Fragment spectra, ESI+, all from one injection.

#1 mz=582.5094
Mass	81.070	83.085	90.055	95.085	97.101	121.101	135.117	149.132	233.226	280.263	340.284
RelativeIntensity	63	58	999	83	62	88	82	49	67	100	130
annotation	C6H9+	C6H11+	C3H8NO2+	C7H11+	C7H13+	C9H13+	C10H15+	C11H17+	C17H29+	C18H34NO+	C20H38NO3+
Call: Ion formula C35H68NO5+; adduct and structure open. Likely class: Carboxylic acids and derivatives. Confidence 1.00. Retention 1342 s.

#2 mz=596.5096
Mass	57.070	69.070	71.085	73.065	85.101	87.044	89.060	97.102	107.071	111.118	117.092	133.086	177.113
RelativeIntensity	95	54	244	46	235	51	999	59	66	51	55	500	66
annotation	C4H9+	C5H9+	C5H11+	C4H9O+	C6H13+	C4H7O2+	-	C7H13+	C4H11O3+	C8H15+	C6H13O2+	-	-
Call: Likely formula C32H66O8 ([M+NH4]+, ion C32H70NO8+). Likely class: Organooxygen compounds. Confidence 0.95. Retention 1347 s.
Structure candidates for C32H66O8 [M+NH4]+, most likely first: CCCCCCCCCCCCCCCCCCOCCOCCOCCOCCOCCOCCOCCO, p=0.51 | not listed, p=0.49

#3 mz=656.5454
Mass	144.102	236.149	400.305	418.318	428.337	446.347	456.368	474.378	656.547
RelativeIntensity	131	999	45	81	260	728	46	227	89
annotation	C7H14NO2+	C10H22NO5+	C22H42NO5+	-	C24H46NO5+	C24H48NO6+	C26H50NO5+	C26H52NO6+ loss of C12H22O	C38H74NO7+ (precursor)
Call: Lipid: DGTS 28:0 (C38H73NO7, [M+H]+). Retention 1352 s.

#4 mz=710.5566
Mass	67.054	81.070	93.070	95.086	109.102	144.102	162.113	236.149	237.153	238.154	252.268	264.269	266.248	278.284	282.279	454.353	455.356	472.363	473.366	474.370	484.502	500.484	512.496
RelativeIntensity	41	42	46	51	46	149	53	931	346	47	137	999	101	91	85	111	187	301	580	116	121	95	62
annotation	C5H7+	C6H9+	C7H9+	C7H11+	C8H13+	C7H14NO2+	C7H16NO3+	C10H22NO5+	-	-	C17H34N+	C18H34N+	C17H32NO+	C19H36N+	C18H36NO+	C26H48NO5+	-	C26H50NO6+	-	-	-	C34H62NO+	-
Call: [M+H]+ of HexCer 18:1;O2/17:2, C41H75NO8 (rule-based lipid annotation). Double-bond positions are not determined. Retention 1365 s.

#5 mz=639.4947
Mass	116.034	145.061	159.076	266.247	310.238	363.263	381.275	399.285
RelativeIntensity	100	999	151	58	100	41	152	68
annotation	C4H6NO3+	C5H9N2O3+	C6H11N2O3+	C17H32NO+	C18H32NO3+	-	C21H37N2O4+	C21H39N2O5+
Call: Likely formula C36H66N2O7 ([M+H]+, ion C36H67N2O7+). Likely class: Carboxylic acids and derivatives. Confidence 0.98. Retention 1368 s.
Structure candidates for C36H66N2O7 [M+H]+, most likely first: CC(C)CCCCCCCC=CCCC(=O)OC(CCCCCCCCCCC(C)C)CC(=O)NCC(=O)NC(CO)C(=O)O, p=0.50 | CCCCCC=CCCCCCCCC(=O)OC(CCCCCCCC)CCCCCCC(=O)NCC(=O)NC(CO)C(=O)O, p=0.14 | not listed, p=0.36

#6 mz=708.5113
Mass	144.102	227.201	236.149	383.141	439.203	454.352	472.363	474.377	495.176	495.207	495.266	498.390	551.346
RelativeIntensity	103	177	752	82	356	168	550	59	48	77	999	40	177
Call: No confident match or formula. Retention 1379 s.

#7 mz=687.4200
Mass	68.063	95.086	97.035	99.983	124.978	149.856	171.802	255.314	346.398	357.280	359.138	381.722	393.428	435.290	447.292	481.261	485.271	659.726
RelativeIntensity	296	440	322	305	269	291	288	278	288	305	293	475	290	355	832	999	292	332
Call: Not annotated. Retention 1384 s.

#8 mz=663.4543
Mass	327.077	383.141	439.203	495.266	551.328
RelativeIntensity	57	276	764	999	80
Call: Not annotated. Retention 1385 s.

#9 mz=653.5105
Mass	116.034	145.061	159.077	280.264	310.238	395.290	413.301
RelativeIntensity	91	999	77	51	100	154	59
annotation	C4H6NO3+	C5H9N2O3+	C6H11N2O3+	C18H34NO+	C18H32NO3+	C22H39N2O4+	C22H41N2O5+
Call: Likely formula C37H68N2O7 ([M+H]+, ion C37H69N2O7+). Likely class: Carboxylic acids and derivatives. Confidence 1.00. Retention 1391 s.
Structure candidates for C37H68N2O7 [M+H]+, most likely first: CC(C)CCCCCCCC=CCCC(=O)OC(CCCCCCCCCCCC(C)C)CC(=O)NCC(=O)NC(CO)C(=O)O, p=0.46 | CCCCCC=CCCCCCCCC(=O)OC(CCCCCCCC)CCCCCCCC(=O)NCC(=O)NC(CO)C(=O)O, p=0.09 | not listed, p=0.45

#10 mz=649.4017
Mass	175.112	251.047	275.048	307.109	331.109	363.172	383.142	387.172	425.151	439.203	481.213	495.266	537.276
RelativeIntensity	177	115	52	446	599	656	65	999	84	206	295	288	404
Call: Not annotated. Retention 1403 s.

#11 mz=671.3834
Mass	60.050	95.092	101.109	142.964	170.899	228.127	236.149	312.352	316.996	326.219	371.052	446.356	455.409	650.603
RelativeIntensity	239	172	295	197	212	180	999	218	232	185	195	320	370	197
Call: No confident match or formula. Retention 1403 s.

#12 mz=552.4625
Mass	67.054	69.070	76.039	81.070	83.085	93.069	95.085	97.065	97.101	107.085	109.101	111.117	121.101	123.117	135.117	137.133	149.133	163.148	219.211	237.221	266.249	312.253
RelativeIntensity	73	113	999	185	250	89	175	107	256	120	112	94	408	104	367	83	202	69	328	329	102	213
annotation	C5H7+	C5H9+	C2H6NO2+	C6H9+	C6H11+	C7H9+	C7H11+	C6H9O+	C7H13+	C8H11+	C8H13+	C8H15+	C9H13+	C9H15+	C10H15+	C10H17+	C11H17+	C12H19+	C16H27+	C16H29O+	-	C18H34NO3+
Call: Ion formula C33H62NO5+; adduct and structure open. Likely class: Carboxylic acids and derivatives. Confidence 0.97. Retention 1409 s.

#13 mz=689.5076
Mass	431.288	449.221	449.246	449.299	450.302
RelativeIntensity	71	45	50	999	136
annotation	C23H40N2NaO4+	-	-	C23H42N2NaO5+	-
Call: Likely formula C38H70N2O7 ([M+Na]+, ion C38H70N2NaO7+). Likely class: Carboxylic acids and derivatives. Confidence 0.96. Retention 1416 s.
Structure candidates for C38H70N2O7 [M+Na]+, most likely first: COC(=O)C(CO)NC(=O)CNC(=O)CC(CCCCCCCCCCCC(C)C)OC(=O)CCC=CCCCCCCCC(C)C, p=0.30 | CCCCCC=CCCCCCCCC(=O)OC(CCCCCCCCC)CCCCCCCC(=O)NCC(=O)NC(CO)C(=O)O, p=0.12 | CC(C)CCCCCCCC=CCCC(=O)OC(CCCCCCCCCCCC(C)C)CC(=O)NCCC(=O)NC(CO)C(=O)O (in silico), p=0.04 | not listed, p=0.54

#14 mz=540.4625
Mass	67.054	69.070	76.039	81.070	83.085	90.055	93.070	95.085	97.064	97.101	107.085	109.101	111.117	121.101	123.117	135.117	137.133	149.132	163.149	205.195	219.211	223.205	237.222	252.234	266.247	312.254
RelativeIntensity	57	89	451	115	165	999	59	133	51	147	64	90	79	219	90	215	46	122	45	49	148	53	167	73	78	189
annotation	C5H7+	C5H9+	C2H6NO2+	C6H9+	C6H11+	C3H8NO2+	C7H9+	C7H11+	C6H9O+	C7H13+	C8H11+	C8H13+	C8H15+	C9H13+	C9H15+	C10H15+	C10H17+	C11H17+	-	C15H25+	C16H27+	C15H27O+	C16H29O+	-	C17H32NO+	C18H34NO3+
Call: Ion formula C32H62NO5+; adduct and structure open. Likely class: Carboxylic acids and derivatives. Confidence 1.00. Retention 1423 s.

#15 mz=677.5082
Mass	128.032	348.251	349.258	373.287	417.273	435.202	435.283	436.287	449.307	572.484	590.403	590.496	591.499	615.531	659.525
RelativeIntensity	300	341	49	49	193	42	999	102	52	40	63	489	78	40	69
annotation	C3H7NNaO3+	C19H35NNaO3+	C18H37O6+	-	C22H38N2NaO4+	-	C22H40N2NaO5+	-	-	-	C32H57NNaO7+ loss of C5H13N	-	-	-	-
Call: Likely formula C37H70N2O7 ([M+Na]+, ion C37H70N2NaO7+). Likely class: Carboxylic acids and derivatives. Confidence 0.98. Retention 1424 s.
Structure candidates for C37H70N2O7 [M+Na]+, most likely first: CC(C)CCCCCCCCCCCC(=O)OC(CCCCCCCCCCCC(C)C)CC(=O)NCC(=O)NC(CO)C(=O)O, p=0.49 | NAGlySer 15:0/17:0, CCCCCCCCCCCCCCC(=O)OC(CCCCCCCC)CCCCCCCC(=O)NCC(=O)NC(CO)C(=O)O, p=0.06 | CCCC(C)CCCCCCCCCC(CC(=O)NCC(=O)NC(CO)C(=O)O)OC(=O)CCCCCCCCCCCC(C)C, p=0.05 | not listed, p=0.40

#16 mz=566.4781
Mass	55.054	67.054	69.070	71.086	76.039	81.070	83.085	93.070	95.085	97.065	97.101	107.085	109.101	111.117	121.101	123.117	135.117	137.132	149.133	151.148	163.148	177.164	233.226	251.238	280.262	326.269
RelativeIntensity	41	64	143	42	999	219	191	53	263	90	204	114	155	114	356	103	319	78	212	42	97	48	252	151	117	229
annotation	C4H7+	C5H7+	C5H9+	C5H11+	C2H6NO2+	C6H9+	C6H11+	C7H9+	C7H11+	C6H9O+	C7H13+	C8H11+	C8H13+	C8H15+	C9H13+	C9H15+	C10H15+	C10H17+	C11H17+	C11H19+	C12H19+	C13H21+	C17H29+	C17H31O+	C18H34NO+	C19H36NO3+
Call: Ion formula C34H64NO5+; adduct and structure open. Likely class: Carboxylic acids and derivatives. Confidence 1.00. Retention 1429 s.

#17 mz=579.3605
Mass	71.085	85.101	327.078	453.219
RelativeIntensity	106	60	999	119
annotation	C5H11+	C6H13+	C18H16O4P+	C27H34O4P+ loss of C9H18
Call: Likely formula C36H51O4P ([M+H]+, ion C36H52O4P+). Likely class: Organic phosphoric acids and derivatives. Confidence 0.97. Retention 1432 s.
Structure candidates for C36H51O4P [M+H]+, most likely first: bis(4-nonylphenyl) phenyl phosphate, CCCCCCCCCc1ccc(OP(=O)(Oc2ccccc2)Oc2ccc(CCCCCCCCC)cc2)cc1, p=0.05 | bis(2-nonylphenyl) phenyl phosphate, CCCCCCCCCc1ccccc1OP(=O)(Oc1ccccc1)Oc1ccccc1CCCCCCCCC, p=0.05 | not listed, p=0.90

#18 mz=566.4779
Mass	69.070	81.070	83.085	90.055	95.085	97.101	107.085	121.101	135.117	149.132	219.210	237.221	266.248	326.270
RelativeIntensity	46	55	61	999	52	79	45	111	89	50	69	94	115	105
annotation	C5H9+	C6H9+	C6H11+	C3H8NO2+	C7H11+	C7H13+	C8H11+	C9H13+	C10H15+	C11H17+	C16H27+	C16H29O+	C17H32NO+	C19H36NO3+
Call: Ion formula C34H64NO5+; adduct and structure open. Likely class: Carboxylic acids and derivatives. Confidence 0.99. Retention 1450 s.

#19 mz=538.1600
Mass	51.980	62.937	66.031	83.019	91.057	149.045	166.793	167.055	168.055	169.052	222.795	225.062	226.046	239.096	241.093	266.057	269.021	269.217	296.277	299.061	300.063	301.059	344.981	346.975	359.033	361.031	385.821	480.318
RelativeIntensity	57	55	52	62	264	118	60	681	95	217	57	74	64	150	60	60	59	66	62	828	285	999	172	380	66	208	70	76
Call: No annotation. Retention 1450 s.

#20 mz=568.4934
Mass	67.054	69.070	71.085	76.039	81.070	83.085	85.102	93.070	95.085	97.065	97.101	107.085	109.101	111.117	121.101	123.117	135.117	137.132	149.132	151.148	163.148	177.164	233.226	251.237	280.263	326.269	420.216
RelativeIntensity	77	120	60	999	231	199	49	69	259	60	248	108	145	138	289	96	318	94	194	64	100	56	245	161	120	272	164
annotation	C5H7+	C5H9+	C5H11+	C2H6NO2+	C6H9+	C6H11+	C6H13+	C7H9+	C7H11+	C6H9O+	C7H13+	C8H11+	C8H13+	C8H15+	C9H13+	C9H15+	C10H15+	C10H17+	C11H17+	C11H19+	C12H19+	C13H21+	C17H29+	C17H31O+	C18H34NO+	C19H36NO3+	-
Call: Ion formula C34H66NO5+; adduct and structure open. Likely class: Carboxylic acids and derivatives. Confidence 1.00. Retention 1471 s.

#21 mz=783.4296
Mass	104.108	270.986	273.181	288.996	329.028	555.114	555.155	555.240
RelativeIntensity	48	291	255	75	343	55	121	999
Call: Unassigned. Retention 1479 s.

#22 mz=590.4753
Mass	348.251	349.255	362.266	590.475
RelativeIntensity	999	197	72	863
annotation	C19H35NNaO3+	-	C20H37NNaO3+	C34H65NNaO5+ (precursor)
Call: Likely formula C34H65NO5 ([M+Na]+, ion C34H65NNaO5+). Likely class: Carboxylic acids and derivatives. Confidence 0.99. Retention 1486 s.
Structure candidates for C34H65NO5 [M+Na]+, most likely first: CC(C)CCCCCCCCCCCC(=O)OC(CCCCCCCCCCCC(C)C)CC(=O)NCC(=O)O, p=0.30 | NAGly 15:0/17:0, CCCCCCCCCCCCCCC(=O)OC(CCCCCCCC)CCCCCCCC(=O)NCC(=O)O, p=0.19 | CCCCCCCCCCCCCCC(CC(=O)NCC(=O)O)OC(=O)CCCCCCCCCCCC(C)C, p=0.06 | not listed, p=0.45

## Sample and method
Source given for the study: environmental samples
Mass spectrometer: Q Exactive
Preparation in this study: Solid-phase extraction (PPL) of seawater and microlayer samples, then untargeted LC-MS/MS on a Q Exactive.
Setting: seaspray mesocosm
Extract: solid-phase extraction (PPL)
Material: total organic matter
Project: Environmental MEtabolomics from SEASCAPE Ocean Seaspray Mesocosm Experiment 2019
